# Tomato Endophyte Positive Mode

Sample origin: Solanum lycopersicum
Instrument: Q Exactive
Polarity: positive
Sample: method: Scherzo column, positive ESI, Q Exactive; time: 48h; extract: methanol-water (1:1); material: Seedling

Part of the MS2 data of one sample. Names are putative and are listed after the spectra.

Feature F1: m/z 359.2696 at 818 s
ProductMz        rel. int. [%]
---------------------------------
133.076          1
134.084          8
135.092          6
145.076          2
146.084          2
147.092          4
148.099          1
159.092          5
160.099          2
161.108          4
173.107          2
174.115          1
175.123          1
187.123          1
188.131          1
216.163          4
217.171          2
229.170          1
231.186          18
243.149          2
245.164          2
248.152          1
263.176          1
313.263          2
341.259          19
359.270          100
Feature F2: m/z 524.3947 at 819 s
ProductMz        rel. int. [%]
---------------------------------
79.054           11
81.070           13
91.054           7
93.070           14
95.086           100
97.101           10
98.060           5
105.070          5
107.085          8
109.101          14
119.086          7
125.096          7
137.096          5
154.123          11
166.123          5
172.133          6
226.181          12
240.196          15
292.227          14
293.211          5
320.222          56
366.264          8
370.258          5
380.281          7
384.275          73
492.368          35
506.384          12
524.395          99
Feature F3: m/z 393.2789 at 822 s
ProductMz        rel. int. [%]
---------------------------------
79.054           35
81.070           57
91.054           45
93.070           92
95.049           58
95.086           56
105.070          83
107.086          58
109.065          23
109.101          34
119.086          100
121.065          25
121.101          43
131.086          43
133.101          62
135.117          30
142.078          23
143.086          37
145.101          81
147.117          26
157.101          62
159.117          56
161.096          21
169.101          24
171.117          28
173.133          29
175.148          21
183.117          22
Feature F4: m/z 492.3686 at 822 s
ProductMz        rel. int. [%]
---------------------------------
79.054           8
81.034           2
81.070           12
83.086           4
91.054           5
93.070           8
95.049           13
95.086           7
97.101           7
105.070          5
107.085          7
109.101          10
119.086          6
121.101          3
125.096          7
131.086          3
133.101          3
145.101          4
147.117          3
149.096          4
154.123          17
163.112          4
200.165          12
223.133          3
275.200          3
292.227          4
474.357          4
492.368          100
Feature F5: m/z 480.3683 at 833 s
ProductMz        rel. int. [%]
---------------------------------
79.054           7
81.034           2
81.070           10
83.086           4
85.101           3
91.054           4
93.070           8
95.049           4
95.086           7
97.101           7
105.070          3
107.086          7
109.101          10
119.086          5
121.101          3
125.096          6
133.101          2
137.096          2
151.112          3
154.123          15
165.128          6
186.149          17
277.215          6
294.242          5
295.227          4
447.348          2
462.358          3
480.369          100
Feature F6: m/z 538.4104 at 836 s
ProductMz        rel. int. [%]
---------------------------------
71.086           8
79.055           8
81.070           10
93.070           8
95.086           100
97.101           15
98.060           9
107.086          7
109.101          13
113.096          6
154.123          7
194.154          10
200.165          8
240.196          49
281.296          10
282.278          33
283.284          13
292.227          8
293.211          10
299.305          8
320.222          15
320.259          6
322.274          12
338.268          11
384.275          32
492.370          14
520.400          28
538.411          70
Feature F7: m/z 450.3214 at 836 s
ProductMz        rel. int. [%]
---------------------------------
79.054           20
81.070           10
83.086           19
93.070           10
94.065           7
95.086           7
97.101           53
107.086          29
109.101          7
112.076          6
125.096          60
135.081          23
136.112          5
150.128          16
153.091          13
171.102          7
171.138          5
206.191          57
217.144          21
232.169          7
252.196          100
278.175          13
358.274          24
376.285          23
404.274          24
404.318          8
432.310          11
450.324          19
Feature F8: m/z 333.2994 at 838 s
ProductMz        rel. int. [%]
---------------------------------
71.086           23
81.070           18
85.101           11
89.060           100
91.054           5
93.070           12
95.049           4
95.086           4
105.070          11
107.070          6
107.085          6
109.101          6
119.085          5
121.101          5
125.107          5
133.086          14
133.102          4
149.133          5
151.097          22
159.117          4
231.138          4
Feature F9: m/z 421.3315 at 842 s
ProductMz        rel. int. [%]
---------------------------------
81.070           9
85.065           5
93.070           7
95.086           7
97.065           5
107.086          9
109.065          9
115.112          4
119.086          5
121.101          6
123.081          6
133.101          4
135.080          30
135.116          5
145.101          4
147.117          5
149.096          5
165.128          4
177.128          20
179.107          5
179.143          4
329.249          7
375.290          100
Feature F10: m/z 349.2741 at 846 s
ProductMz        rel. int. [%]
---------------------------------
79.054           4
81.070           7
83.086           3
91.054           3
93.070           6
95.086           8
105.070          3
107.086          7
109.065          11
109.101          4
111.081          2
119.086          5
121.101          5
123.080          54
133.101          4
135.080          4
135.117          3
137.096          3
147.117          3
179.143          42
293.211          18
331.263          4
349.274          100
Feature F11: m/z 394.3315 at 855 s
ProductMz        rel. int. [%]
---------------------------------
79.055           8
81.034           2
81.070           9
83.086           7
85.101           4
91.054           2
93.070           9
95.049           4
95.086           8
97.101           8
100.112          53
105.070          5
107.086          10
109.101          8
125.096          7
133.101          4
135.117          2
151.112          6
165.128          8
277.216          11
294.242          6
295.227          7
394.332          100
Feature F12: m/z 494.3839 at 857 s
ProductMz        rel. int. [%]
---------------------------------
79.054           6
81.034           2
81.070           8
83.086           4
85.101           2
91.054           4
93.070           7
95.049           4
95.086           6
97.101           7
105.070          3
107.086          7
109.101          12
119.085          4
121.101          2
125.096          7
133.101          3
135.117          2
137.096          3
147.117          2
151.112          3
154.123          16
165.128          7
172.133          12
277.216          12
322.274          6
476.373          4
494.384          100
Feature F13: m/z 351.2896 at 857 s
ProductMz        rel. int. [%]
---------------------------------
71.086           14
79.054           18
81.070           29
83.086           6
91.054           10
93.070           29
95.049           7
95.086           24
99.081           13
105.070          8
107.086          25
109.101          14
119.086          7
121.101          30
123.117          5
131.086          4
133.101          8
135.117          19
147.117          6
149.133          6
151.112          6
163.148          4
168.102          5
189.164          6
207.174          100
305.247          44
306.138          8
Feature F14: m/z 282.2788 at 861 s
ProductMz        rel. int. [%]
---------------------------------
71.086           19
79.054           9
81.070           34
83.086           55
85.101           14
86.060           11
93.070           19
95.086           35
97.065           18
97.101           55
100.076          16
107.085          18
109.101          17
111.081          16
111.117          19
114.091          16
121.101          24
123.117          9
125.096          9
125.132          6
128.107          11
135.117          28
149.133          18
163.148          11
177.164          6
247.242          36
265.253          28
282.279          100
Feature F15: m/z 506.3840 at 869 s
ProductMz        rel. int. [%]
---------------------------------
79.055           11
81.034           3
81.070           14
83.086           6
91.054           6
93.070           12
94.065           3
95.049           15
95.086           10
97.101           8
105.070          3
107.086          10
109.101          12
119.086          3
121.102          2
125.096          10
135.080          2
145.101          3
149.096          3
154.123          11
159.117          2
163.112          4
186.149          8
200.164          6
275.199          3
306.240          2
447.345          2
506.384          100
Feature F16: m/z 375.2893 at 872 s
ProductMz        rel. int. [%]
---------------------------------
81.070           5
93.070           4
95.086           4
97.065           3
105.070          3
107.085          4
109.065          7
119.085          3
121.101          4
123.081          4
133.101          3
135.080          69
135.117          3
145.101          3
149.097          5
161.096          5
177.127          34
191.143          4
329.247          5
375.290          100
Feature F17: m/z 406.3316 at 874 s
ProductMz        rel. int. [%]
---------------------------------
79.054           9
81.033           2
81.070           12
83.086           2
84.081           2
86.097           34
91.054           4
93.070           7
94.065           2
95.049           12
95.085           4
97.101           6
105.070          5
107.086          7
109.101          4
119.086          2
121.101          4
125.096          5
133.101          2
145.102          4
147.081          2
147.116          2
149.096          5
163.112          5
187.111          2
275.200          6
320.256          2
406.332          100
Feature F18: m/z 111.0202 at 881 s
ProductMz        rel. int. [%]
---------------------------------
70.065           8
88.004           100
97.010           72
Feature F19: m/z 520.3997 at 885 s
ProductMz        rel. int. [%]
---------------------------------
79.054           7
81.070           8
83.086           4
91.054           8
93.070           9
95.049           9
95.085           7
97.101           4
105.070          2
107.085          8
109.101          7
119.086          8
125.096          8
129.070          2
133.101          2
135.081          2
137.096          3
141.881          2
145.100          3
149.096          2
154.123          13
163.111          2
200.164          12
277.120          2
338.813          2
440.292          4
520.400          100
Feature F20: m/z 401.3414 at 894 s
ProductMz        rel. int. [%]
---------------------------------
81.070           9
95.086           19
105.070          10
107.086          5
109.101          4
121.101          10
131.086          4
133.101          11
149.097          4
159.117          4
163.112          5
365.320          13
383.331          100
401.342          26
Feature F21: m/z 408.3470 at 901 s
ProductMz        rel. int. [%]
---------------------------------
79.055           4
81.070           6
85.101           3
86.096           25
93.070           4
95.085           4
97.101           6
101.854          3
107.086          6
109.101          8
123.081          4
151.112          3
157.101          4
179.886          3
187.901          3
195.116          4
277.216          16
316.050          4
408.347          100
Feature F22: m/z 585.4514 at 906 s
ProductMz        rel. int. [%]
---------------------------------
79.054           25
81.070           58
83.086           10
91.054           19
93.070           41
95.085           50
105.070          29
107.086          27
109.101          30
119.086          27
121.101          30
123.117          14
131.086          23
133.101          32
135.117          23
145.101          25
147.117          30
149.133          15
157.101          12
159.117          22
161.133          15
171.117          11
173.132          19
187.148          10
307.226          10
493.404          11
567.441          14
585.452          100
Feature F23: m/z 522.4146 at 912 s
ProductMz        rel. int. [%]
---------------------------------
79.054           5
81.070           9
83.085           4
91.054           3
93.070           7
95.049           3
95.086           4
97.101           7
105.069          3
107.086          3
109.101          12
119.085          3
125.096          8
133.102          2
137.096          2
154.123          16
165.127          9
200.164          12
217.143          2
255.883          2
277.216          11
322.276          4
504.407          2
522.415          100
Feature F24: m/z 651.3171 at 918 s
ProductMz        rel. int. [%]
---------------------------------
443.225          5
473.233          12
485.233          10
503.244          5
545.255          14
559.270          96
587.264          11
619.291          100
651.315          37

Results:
F1 (359.2696): C22H35N2O2+ fits the precursor and fragments; [M+H]+ of C22H34N2O2. Structure not assigned.
Peak formulas, by exact mass: 133.076 C8H9N2+; 134.084 C8H10N2+•; 135.092 C8H11N2+; 145.076 C9H9N2+; 147.092 C9H11N2+; 159.092 C10H11N2+; 160.099 C10H12N2+•; 161.108 C10H13N2+; 173.107 C11H13N2+; 175.123 C11H15N2+; 187.123 C12H15N2+; 216.163 C14H20N2+•; 217.171 C14H21N2+; 229.170 C15H21N2+; 231.186 C15H23N2+; 243.149 C15H19N2O+; 245.164 C15H21N2O+; 263.176 C15H23N2O2+ loss of C7H12; 313.263 C21H33N2+ loss of CH2O2; 341.259 C22H33N2O+ loss of H2O; 359.270 C22H35N2O2+ precursor
F2 (524.3947): The ion is C30H54NO6+.
Peak formulas, by exact mass: 79.054 C6H7+; 81.070 C6H9+; 91.054 C7H7+; 93.070 C7H9+; 95.086 C7H11+; 97.101 C7H13+; 98.060 C5H8NO+; 105.070 C8H9+; 107.085 C8H11+; 109.101 C8H13+; 119.086 C9H11+; 125.096 C8H13O+; 137.096 C9H13O+; 154.123 C9H16NO+; 166.123 C10H16NO+; 172.133 C9H18NO2+; 226.181 C13H24NO2+; 240.196 C14H26NO2+; 292.227 C18H30NO2+; 293.211 C18H29O3+; 320.222 C19H30NO3+; 366.264 C21H36NO4+; 370.258 C20H36NO5+; 380.281 C22H38NO4+; 384.275 C21H38NO5+; 492.368 C29H50NO5+ loss of CH4O; 506.384 C30H52NO5+ loss of H2O; 524.395 C30H54NO6+ precursor
F3 (393.2789): Ion C27H37O2+, likely [M+H]+ of C27H36O2; structure open. Likely class: Prenol lipids. Estimated probability 0.75.
Possible structures for C27H36O2 [M+H]+ (probability): 3-hydroxy-10'-apo-alpha-carotenal, CC(C=CC=O)=CC=CC=C(C)C=CC=C(C)C=CC1C(C)=CC(O)CC1(C)C (0.37); other (0.63)
Peak formulas, by exact mass: 79.054 C6H7+; 81.070 C6H9+; 91.054 C7H7+; 93.070 C7H9+; 95.049 C6H7O+; 95.086 C7H11+; 105.070 C8H9+; 107.086 C8H11+; 109.065 C7H9O+; 109.101 C8H13+; 119.086 C9H11+; 121.065 C8H9O+; 121.101 C9H13+; 131.086 C10H11+; 133.101 C10H13+; 135.117 C10H15+; 142.078 C11H10+•; 143.086 C11H11+; 145.101 C11H13+; 147.117 C11H15+; 157.101 C12H13+; 159.117 C12H15+; 161.096 C11H13O+; 169.101 C13H13+; 171.117 C13H15+; 173.133 C13H17+; 175.148 C13H19+; 183.117 C14H15+
F4 (492.3686): Best ion formula, uncertain: C29H50NO5+. May be an in-source fragment of F2.
Peak formulas, by exact mass: 79.054 C6H7+; 81.034 C5H5O+; 81.070 C6H9+; 83.086 C6H11+; 91.054 C7H7+; 93.070 C7H9+; 95.049 C6H7O+; 95.086 C7H11+; 97.101 C7H13+; 105.070 C8H9+; 107.085 C8H11+; 109.101 C8H13+; 119.086 C9H11+; 121.101 C9H13+; 125.096 C8H13O+; 131.086 C10H11+; 133.101 C10H13+; 145.101 C11H13+; 147.117 C11H15+; 149.096 C10H13O+; 154.123 C9H16NO+; 163.112 C11H15O+; 200.165 C11H22NO2+; 223.133 C13H19O3+; 275.200 C18H27O2+; 292.227 C18H30NO2+; 474.357 C29H48NO4+ loss of H2O; 492.368 C29H50NO5+ precursor
F5 (480.3683): Ion C28H50NO5+; neutral C28H49NO5, RDBE 5; structure open.
Peak formulas, by exact mass: 79.054 C6H7+; 81.034 C5H5O+; 81.070 C6H9+; 83.086 C6H11+; 85.101 C6H13+; 91.054 C7H7+; 93.070 C7H9+; 95.049 C6H7O+; 95.086 C7H11+; 97.101 C7H13+; 105.070 C8H9+; 107.086 C8H11+; 109.101 C8H13+; 119.086 C9H11+; 121.101 C9H13+; 125.096 C8H13O+; 133.101 C10H13+; 137.096 C9H13O+; 151.112 C10H15O+; 154.123 C9H16NO+; 165.128 C11H17O+; 186.149 C10H20NO2+; 277.215 C18H29O2+; 294.242 C18H32NO2+; 295.227 C18H31O3+; 462.358 C28H48NO4+ loss of H2O; 480.369 C28H50NO5+ precursor
F6 (538.4104): The ion is C31H56NO6+. Estimated probability 0.96.
Peak formulas, by exact mass: 71.086 C5H11+; 79.055 C6H7+; 81.070 C6H9+; 93.070 C7H9+; 95.086 C7H11+; 97.101 C7H13+; 98.060 C5H8NO+; 107.086 C8H11+; 109.101 C8H13+; 113.096 C7H13O+; 154.123 C9H16NO+; 194.154 C12H20NO+; 200.165 C11H22NO2+; 240.196 C14H26NO2+; 292.227 C18H30NO2+; 293.211 C18H29O3+; 320.222 C19H30NO3+; 320.259 C20H34NO2+; 322.274 C20H36NO2+; 338.268 C20H36NO3+; 384.275 C21H38NO5+; 492.370 C29H50NO5+ loss of C2H6O; 520.400 C31H54NO5+ loss of H2O; 538.411 C31H56NO6+ precursor
F7 (450.3214): The ion is C26H44NO5+. Estimated probability 1.00.
Peak formulas, by exact mass: 79.054 C6H7+; 81.070 C6H9+; 83.086 C6H11+; 93.070 C7H9+; 94.065 C6H8N+; 95.086 C7H11+; 97.101 C7H13+; 107.086 C8H11+; 109.101 C8H13+; 112.076 C6H10NO+; 125.096 C8H13O+; 135.081 C9H11O+; 136.112 C9H14N+; 150.128 C10H16N+; 153.091 C9H13O2+; 171.102 C9H15O3+; 171.138 C10H19O2+; 206.191 C14H24N+; 217.144 C11H21O4+; 232.169 C15H22NO+; 252.196 C15H26NO2+; 278.175 C16H24NO3+; 358.274 C23H36NO2+ loss of C3H8O3; 376.285 C23H38NO3+ loss of C3H6O2; 432.310 C26H42NO4+ loss of H2O; 450.324 C26H44NO5+ precursor
F8 (333.2994): Ion C19H41O4+, likely [M+H]+ of C19H40O4; structure open. Likely class: Organooxygen compounds. Estimated probability 0.95.
Possible structures for C19H40O4 [M+H]+ (probability): 2-[2-(2-tridecoxyethoxy)ethoxy]ethanol, CCCCCCCCCCCCCOCCOCCOCCO (0.51); other (0.49)
Peak formulas, by exact mass: 71.086 C5H11+; 81.070 C6H9+; 85.101 C6H13+; 91.054 C7H7+; 93.070 C7H9+; 95.049 C6H7O+; 95.086 C7H11+; 105.070 C8H9+; 107.070 C4H11O3+; 107.085 C8H11+; 109.101 C8H13+; 119.085 C9H11+; 121.101 C9H13+; 133.102 C10H13+; 149.133 C11H17+; 151.097 C6H15O4+
F9 (421.3315): Best ion formula, uncertain: C26H45O4+. This ion alone may not settle the call. Estimated probability 0.57.
Peak formulas, by exact mass: 81.070 C6H9+; 85.065 C5H9O+; 93.070 C7H9+; 95.086 C7H11+; 97.065 C6H9O+; 107.086 C8H11+; 109.065 C7H9O+; 115.112 C7H15O+; 119.086 C9H11+; 121.101 C9H13+; 123.081 C8H11O+; 133.101 C10H13+; 135.080 C9H11O+; 135.116 C10H15+; 145.101 C11H13+; 147.117 C11H15+; 149.096 C10H13O+; 165.128 C11H17O+; 177.128 C12H17O+; 179.107 C11H15O2+; 179.143 C12H19O+; 375.290 C24H39O3+ loss of C2H6O
F10 (349.2741): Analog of FA 18:3 ethyl ester; mass difference +42.0106, +C2H2O. Likely C22H36O3, observed as [M+H]+. The scaffold is a hypothesis.
Peak formulas, by exact mass: 79.054 C6H7+; 81.070 C6H9+; 83.086 C6H11+; 91.054 C7H7+; 93.070 C7H9+; 95.086 C7H11+; 105.070 C8H9+; 107.086 C8H11+; 109.065 C7H9O+; 109.101 C8H13+; 111.081 C7H11O+; 119.086 C9H11+; 121.101 C9H13+; 123.080 C8H11O+; 133.101 C10H13+; 135.080 C9H11O+; 135.117 C10H15+; 137.096 C9H13O+; 147.117 C11H15+; 179.143 C12H19O+; 349.274 C22H37O3+ precursor
F11 (394.3315): The ion is C24H44NO3+. Estimated probability 0.95.
Peak formulas, by exact mass: 79.055 C6H7+; 81.034 C5H5O+; 81.070 C6H9+; 83.086 C6H11+; 85.101 C6H13+; 91.054 C7H7+; 93.070 C7H9+; 95.049 C6H7O+; 95.086 C7H11+; 97.101 C7H13+; 100.112 C6H14N+; 105.070 C8H9+; 107.086 C8H11+; 109.101 C8H13+; 125.096 C8H13O+; 133.101 C10H13+; 135.117 C10H15+; 151.112 C10H15O+; 165.128 C11H17O+; 277.216 C18H29O2+; 294.242 C18H32NO2+; 295.227 C18H31O3+ loss of C6H13N; 394.332 C24H44NO3+ precursor
F12 (494.3839): Best ion formula, uncertain: C29H52NO5+.
Peak formulas, by exact mass: 79.054 C6H7+; 81.034 C5H5O+; 81.070 C6H9+; 83.086 C6H11+; 85.101 C6H13+; 91.054 C7H7+; 93.070 C7H9+; 95.049 C6H7O+; 95.086 C7H11+; 97.101 C7H13+; 105.070 C8H9+; 107.086 C8H11+; 109.101 C8H13+; 119.085 C9H11+; 121.101 C9H13+; 125.096 C8H13O+; 133.101 C10H13+; 135.117 C10H15+; 137.096 C9H13O+; 147.117 C11H15+; 151.112 C10H15O+; 154.123 C9H16NO+; 165.128 C11H17O+; 172.133 C9H18NO2+; 277.216 C18H29O2+; 322.274 C20H36NO2+; 476.373 C29H50NO4+ loss of H2O; 494.384 C29H52NO5+ precursor
F13 (351.2896): The ion is C22H39O3+. Estimated probability 0.92.
Peak formulas, by exact mass: 71.086 C5H11+; 79.054 C6H7+; 81.070 C6H9+; 83.086 C6H11+; 91.054 C7H7+; 93.070 C7H9+; 95.049 C6H7O+; 95.086 C7H11+; 99.081 C6H11O+; 105.070 C8H9+; 107.086 C8H11+; 109.101 C8H13+; 119.086 C9H11+; 121.101 C9H13+; 123.117 C9H15+; 131.086 C10H11+; 133.101 C10H13+; 135.117 C10H15+; 147.117 C11H15+; 149.133 C11H17+; 151.112 C10H15O+; 163.148 C12H19+; 189.164 C14H21+; 207.174 C14H23O+; 305.247 C20H33O2+ loss of C2H6O
F14 (282.2788): The ion is C18H36NO+. Likely class: Fatty Acyls. May be an in-source fragment. Estimated probability 1.00.
Peak formulas, by exact mass: 71.086 C5H11+; 79.054 C6H7+; 81.070 C6H9+; 83.086 C6H11+; 85.101 C6H13+; 86.060 C4H8NO+; 93.070 C7H9+; 95.086 C7H11+; 97.065 C6H9O+; 97.101 C7H13+; 100.076 C5H10NO+; 107.085 C8H11+; 109.101 C8H13+; 111.081 C7H11O+; 111.117 C8H15+; 114.091 C6H12NO+; 121.101 C9H13+; 123.117 C9H15+; 125.096 C8H13O+; 125.132 C9H17+; 128.107 C7H14NO+; 135.117 C10H15+; 149.133 C11H17+; 247.242 C18H31+ loss of H2O + NH3; 265.253 C18H33O+ loss of NH3; 282.279 C18H36NO+ precursor
F15 (506.3840): The ion is C30H52NO5+. Estimated probability 0.97.
Peak formulas, by exact mass: 79.055 C6H7+; 81.034 C5H5O+; 81.070 C6H9+; 83.086 C6H11+; 91.054 C7H7+; 93.070 C7H9+; 94.065 C6H8N+; 95.049 C6H7O+; 95.086 C7H11+; 97.101 C7H13+; 105.070 C8H9+; 107.086 C8H11+; 109.101 C8H13+; 119.086 C9H11+; 121.102 C9H13+; 125.096 C8H13O+; 135.080 C9H11O+; 145.101 C11H13+; 149.096 C10H13O+; 154.123 C9H16NO+; 159.117 C12H15+; 163.112 C11H15O+; 186.149 C10H20NO2+; 200.164 C11H22NO2+; 506.384 C30H52NO5+ precursor
F16 (375.2893): The ion is C24H39O3+. Likely class: Fatty Acyls. Estimated probability 0.96.
Peak formulas, by exact mass: 81.070 C6H9+; 93.070 C7H9+; 95.086 C7H11+; 97.065 C6H9O+; 105.070 C8H9+; 107.085 C8H11+; 109.065 C7H9O+; 119.085 C9H11+; 121.101 C9H13+; 123.081 C8H11O+; 133.101 C10H13+; 135.080 C9H11O+; 135.117 C10H15+; 145.101 C11H13+; 149.097 C10H13O+; 161.096 C11H13O+; 177.127 C12H17O+; 191.143 C13H19O+; 329.247 C22H33O2+ loss of C2H6O; 375.290 C24H39O3+ precursor
F17 (406.3316): The ion is C25H44NO3+.
Peak formulas, by exact mass: 79.054 C6H7+; 81.033 C5H5O+; 81.070 C6H9+; 83.086 C6H11+; 84.081 C5H10N+; 86.097 C5H12N+; 91.054 C7H7+; 93.070 C7H9+; 94.065 C6H8N+; 95.049 C6H7O+; 95.085 C7H11+; 97.101 C7H13+; 105.070 C8H9+; 107.086 C8H11+; 109.101 C8H13+; 119.086 C9H11+; 121.101 C9H13+; 125.096 C8H13O+; 133.101 C10H13+; 145.102 C11H13+; 147.081 C10H11O+; 147.116 C11H15+; 149.096 C10H13O+; 163.112 C11H15O+; 187.111 C13H15O+; 275.200 C18H27O2+; 406.332 C25H44NO3+ precursor
F18 (111.0202): No confident match or formula.
F19 (520.3997): The ion is best explained as C31H54NO5+.
Peak formulas, by exact mass: 79.054 C6H7+; 81.070 C6H9+; 83.086 C6H11+; 91.054 C7H7+; 93.070 C7H9+; 95.049 C6H7O+; 95.085 C7H11+; 97.101 C7H13+; 105.070 C8H9+; 107.085 C8H11+; 109.101 C8H13+; 119.086 C9H11+; 125.096 C8H13O+; 129.070 C10H9+; 133.101 C10H13+; 135.081 C9H11O+; 137.096 C9H13O+; 145.100 C11H13+; 149.096 C10H13O+; 154.123 C9H16NO+; 163.111 C11H15O+; 200.164 C11H22NO2+; 520.400 C31H54NO5+ precursor
F20 (401.3414): The ion is C27H45O2+. Likely class: Steroids and steroid derivatives.
Peak formulas, by exact mass: 81.070 C6H9+; 95.086 C7H11+; 105.070 C8H9+; 107.086 C8H11+; 109.101 C8H13+; 121.101 C9H13+; 131.086 C10H11+; 133.101 C10H13+; 149.097 C10H13O+; 159.117 C12H15+; 163.112 C11H15O+; 365.320 C27H41+ loss of 2 H2O; 383.331 C27H43O+ loss of H2O; 401.342 C27H45O2+ precursor
F21 (408.3470): The ion is C25H46NO3+.
Peak formulas, by exact mass: 79.055 C6H7+; 81.070 C6H9+; 85.101 C6H13+; 86.096 C5H12N+; 93.070 C7H9+; 95.085 C7H11+; 97.101 C7H13+; 107.086 C8H11+; 109.101 C8H13+; 123.081 C8H11O+; 151.112 C10H15O+; 157.101 C12H13+; 277.216 C18H29O2+; 408.347 C25H46NO3+ precursor
F22 (585.4514): The ion is C37H61O5+.
Peak formulas, by exact mass: 79.054 C6H7+; 81.070 C6H9+; 83.086 C6H11+; 91.054 C7H7+; 93.070 C7H9+; 95.085 C7H11+; 105.070 C8H9+; 107.086 C8H11+; 109.101 C8H13+; 119.086 C9H11+; 121.101 C9H13+; 123.117 C9H15+; 131.086 C10H11+; 133.101 C10H13+; 135.117 C10H15+; 145.101 C11H13+; 147.117 C11H15+; 149.133 C11H17+; 157.101 C12H13+; 159.117 C12H15+; 161.133 C12H17+; 171.117 C13H15+; 173.132 C13H17+; 187.148 C14H19+; 307.226 C19H31O3+; 493.404 C34H53O2+ loss of C3H8O3; 567.441 C37H59O4+ loss of H2O; 585.452 C37H61O5+ precursor
F23 (522.4146): Best ion formula, uncertain: C31H56NO5+.
Peak formulas, by exact mass: 79.054 C6H7+; 81.070 C6H9+; 83.085 C6H11+; 91.054 C7H7+; 93.070 C7H9+; 95.049 C6H7O+; 95.086 C7H11+; 97.101 C7H13+; 105.069 C8H9+; 107.086 C8H11+; 109.101 C8H13+; 119.085 C9H11+; 125.096 C8H13O+; 133.102 C10H13+; 137.096 C9H13O+; 154.123 C9H16NO+; 165.127 C11H17O+; 200.164 C11H22NO2+; 217.143 C11H21O4+; 277.216 C18H29O2+; 504.407 C31H54NO4+ loss of H2O; 522.415 C31H56NO5+ precursor
F24 (651.3171): Ion C38H43N4O6+, likely [M+H]+ of C38H42N4O6; structure open. Likely class: Tetrapyrroles and derivatives. Estimated probability 0.98.
Peak formulas, by exact mass: 545.255 C34H33N4O3+; 559.270 C35H35N4O3+ loss of C3H8O3; 587.264 C36H35N4O4+ loss of C2H8O2; 619.291 C37H39N4O5+ loss of CH4O; 651.315 C38H43N4O6+ precursor
